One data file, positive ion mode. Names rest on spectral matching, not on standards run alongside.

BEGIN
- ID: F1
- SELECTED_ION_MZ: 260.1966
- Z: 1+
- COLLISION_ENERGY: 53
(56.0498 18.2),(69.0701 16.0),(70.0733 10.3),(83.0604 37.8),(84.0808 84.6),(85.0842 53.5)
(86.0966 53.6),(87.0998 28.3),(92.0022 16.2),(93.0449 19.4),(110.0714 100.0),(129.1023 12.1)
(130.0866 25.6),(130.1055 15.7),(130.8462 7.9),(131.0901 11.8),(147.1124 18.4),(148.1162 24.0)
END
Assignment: Likely formula C12H25N3O3 ([M+H]+, ion C12H26N3O3+). Class: Carboxylic acids and derivatives. Confidence 0.95. Elutes at 960 s.
Fragment ions: 147.1124 = C6H15N2O2+ (loss of C6H11NO); 130.0866 = C6H12NO2+ (loss of C6H14N2O); 129.1023 = C6H13N2O+ (loss of C6H13NO2); 110.0714 = C5H8N3+ (loss of C7H18O3); 93.0449 = C5H5N2+ (loss of C7H21NO3); 86.0966 = C5H12N+ (loss of C7H14N2O3); 84.0808 = C5H10N+ (loss of C7H16N2O3); 83.0604 = C4H7N2+ (loss of C8H19NO3); 69.0701 = C5H9+ (loss of C7H17N3O3); 56.0498 = C3H6N+

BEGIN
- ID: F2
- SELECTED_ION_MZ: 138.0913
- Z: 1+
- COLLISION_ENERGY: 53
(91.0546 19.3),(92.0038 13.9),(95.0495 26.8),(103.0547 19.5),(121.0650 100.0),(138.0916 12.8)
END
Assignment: Ion formula C8H12NO+; adduct and structure open. Confidence 1.00. Elutes at 963 s.
Fragment ions: 138.0916 = C8H12NO+ precursor; 121.0650 = C8H9O+ (loss of NH3); 103.0547 = C8H7+ (loss of H2O + NH3); 95.0495 = C6H7O+ (loss of C2H5N); 91.0546 = C7H7+ (loss of CH5NO)

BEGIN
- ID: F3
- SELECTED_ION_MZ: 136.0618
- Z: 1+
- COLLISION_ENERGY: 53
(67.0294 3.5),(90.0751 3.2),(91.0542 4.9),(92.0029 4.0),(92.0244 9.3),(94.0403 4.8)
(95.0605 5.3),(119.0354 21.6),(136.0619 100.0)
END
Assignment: Ion formula C5H6N5+; adduct and structure open. Class: Imidazopyrimidines. Confidence 1.00. Elutes at 966 s.
Fragment ions: 136.0619 = C5H6N5+ precursor; 119.0354 = C5H3N4+ (loss of NH3); 94.0403 = C4H4N3+ (loss of CH2N2); 92.0244 = C4H2N3+ (loss of CH4N2); 67.0294 = C3H3N2+ (loss of C2H3N3)

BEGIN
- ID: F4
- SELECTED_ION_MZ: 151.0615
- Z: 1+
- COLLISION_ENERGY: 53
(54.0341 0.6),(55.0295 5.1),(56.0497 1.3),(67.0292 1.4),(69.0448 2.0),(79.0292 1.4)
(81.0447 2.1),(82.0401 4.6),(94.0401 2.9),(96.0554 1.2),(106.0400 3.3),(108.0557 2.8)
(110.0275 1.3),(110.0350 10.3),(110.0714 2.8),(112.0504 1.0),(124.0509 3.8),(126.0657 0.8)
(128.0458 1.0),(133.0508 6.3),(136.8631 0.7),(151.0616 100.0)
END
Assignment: Ion formula C6H7N4O+; adduct and structure open. Class: Imidazopyrimidines. Confidence 1.00. Elutes at 969 s.
Fragment ions: 151.0616 = C6H7N4O+ precursor; 133.0508 = C6H5N4+ (loss of H2O); 124.0509 = C5H6N3O+ (loss of HCN); 112.0504 = C4H6N3O+ (loss of C2HN); 110.0350 = C4H4N3O+ (loss of C2H3N); 108.0557 = C5H6N3+ (loss of HNCO); 106.0400 = C5H4N3+ (loss of CH3NO); 96.0554 = C4H6N3+ (loss of C2HNO); 94.0401 = C4H4N3+ (loss of C2H3NO); 82.0401 = C3H4N3+ (loss of C3H3NO); 81.0447 = C4H5N2+ (loss of C2H2N2O); 79.0292 = C4H3N2+ (loss of C2H4N2O); 69.0448 = C3H5N2+ (loss of C3H2N2O); 67.0292 = C3H3N2+ (loss of C3H4N2O); 56.0497 = C3H6N+ (loss of C3HN3O); 55.0295 = C2H3N2+ (loss of C4H4N2O); 54.0341 = C3H4N+ (loss of C3H3N3O)

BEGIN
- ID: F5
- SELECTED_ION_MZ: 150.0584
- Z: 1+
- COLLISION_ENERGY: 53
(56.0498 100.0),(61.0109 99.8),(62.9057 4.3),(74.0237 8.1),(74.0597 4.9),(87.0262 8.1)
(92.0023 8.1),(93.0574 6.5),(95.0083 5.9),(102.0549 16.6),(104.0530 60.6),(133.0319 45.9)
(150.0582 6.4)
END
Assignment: [M+H]+ of Methionine (C5H11NO2S); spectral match. CSCCC(N)C(=O)O. Class: Carboxylic acids and derivatives. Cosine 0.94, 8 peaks. Elutes at 969 s.
Fragment ions: 150.0582 = C5H12NO2S+ precursor; 133.0319 = C5H9O2S+ (loss of NH3); 104.0530 = C4H10NS+ (loss of CH2O2); 102.0549 = C4H8NO2+ (loss of CH4S); 87.0262 = C4H7S+ (loss of CH5NO2); 74.0597 = C3H8NO+ (loss of C2H4OS); 74.0237 = C2H4NO2+ (loss of C3H8S); 61.0109 = C2H5S+ (loss of C3H7NO2); 56.0498 = C3H6N+ (loss of C2H6O2S)

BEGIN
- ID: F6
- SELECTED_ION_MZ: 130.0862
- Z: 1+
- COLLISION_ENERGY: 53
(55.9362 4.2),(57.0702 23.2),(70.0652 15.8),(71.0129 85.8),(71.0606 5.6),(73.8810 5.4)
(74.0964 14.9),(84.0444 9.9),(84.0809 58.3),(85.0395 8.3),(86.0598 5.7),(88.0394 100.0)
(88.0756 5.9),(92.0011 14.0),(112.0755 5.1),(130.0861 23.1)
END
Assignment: Likely formula C6H11NO2 ([M+H]+, ion C6H12NO2+). Class: Carboxylic acids and derivatives. Confidence 0.95. Elutes at 969 s.
Ranked candidates for C6H11NO2 [M+H]+: Pipecolic acid, O=C(O)C1CCCCN1, p=0.32; 2-iminohexanoic acid, CCCCC(=N)C(=O)O, p=0.04; other, p=0.64
Fragment ions: 130.0861 = C6H12NO2+ precursor; 112.0755 = C6H10NO+ (loss of H2O); 88.0756 = C4H10NO+ (loss of C2H2O); 88.0394 = C3H6NO2+ (loss of C3H6); 86.0598 = C4H8NO+ (loss of C2H4O); 84.0809 = C5H10N+ (loss of CH2O2); 84.0444 = C4H6NO+ (loss of C2H6O); 74.0964 = C4H12N+ (loss of C2O2); 71.0129 = C3H3O2+ (loss of C3H9N); 70.0652 = C4H8N+ (loss of C2H4O2); 57.0702 = C4H9+ (loss of C2H3NO2)

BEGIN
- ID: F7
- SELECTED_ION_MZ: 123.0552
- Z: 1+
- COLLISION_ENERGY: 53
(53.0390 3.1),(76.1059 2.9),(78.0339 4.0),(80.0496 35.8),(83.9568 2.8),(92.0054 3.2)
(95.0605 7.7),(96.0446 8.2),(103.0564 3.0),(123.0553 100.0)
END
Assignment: Ion formula C6H7N2O+; adduct and structure open. Class: Pyridines and derivatives. Confidence 1.00. Elutes at 969 s.
Fragment ions: 123.0553 = C6H7N2O+ precursor; 96.0446 = C5H6NO+ (loss of HCN); 95.0605 = C5H7N2+ (loss of CO); 80.0496 = C5H6N+ (loss of HNCO); 78.0339 = C5H4N+ (loss of CH3NO); 53.0390 = C4H5+ (loss of C2H2N2O)

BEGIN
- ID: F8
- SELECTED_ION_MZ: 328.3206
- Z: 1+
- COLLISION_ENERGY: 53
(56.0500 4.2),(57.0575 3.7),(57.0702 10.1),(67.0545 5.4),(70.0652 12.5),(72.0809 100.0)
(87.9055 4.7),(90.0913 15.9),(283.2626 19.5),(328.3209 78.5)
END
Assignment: Likely formula C20H41NO2 ([M+H]+, ion C20H42NO2+). Class: Fatty Acyls. Confidence 0.98. Elutes at 973 s.
Ranked candidates for C20H41NO2 [M+H]+: 2-(dimethylamino)ethyl hexadecanoate, CCCCCCCCCCCCCCCC(=O)OCCN(C)C, p=0.16; 1-(dimethylamino)ethyl hexadecanoate, CCCCCCCCCCCCCCCC(=O)OC(C)N(C)C, p=0.09; other, p=0.75
Fragment ions: 328.3209 = C20H42NO2+ precursor; 283.2626 = C18H35O2+ (loss of C2H7N); 90.0913 = C4H12NO+; 72.0809 = C4H10N+; 70.0652 = C4H8N+; 67.0545 = C5H7+; 57.0702 = C4H9+; 56.0500 = C3H6N+

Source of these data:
Organism: Mus musculus
MS platform: Thermo Q Exactive Orbitrap
Material: duodenum intestinal content
Treatment: intracerebroventricular leptin
Time: 4 h after injection
Dose: 3 µg per mouse
This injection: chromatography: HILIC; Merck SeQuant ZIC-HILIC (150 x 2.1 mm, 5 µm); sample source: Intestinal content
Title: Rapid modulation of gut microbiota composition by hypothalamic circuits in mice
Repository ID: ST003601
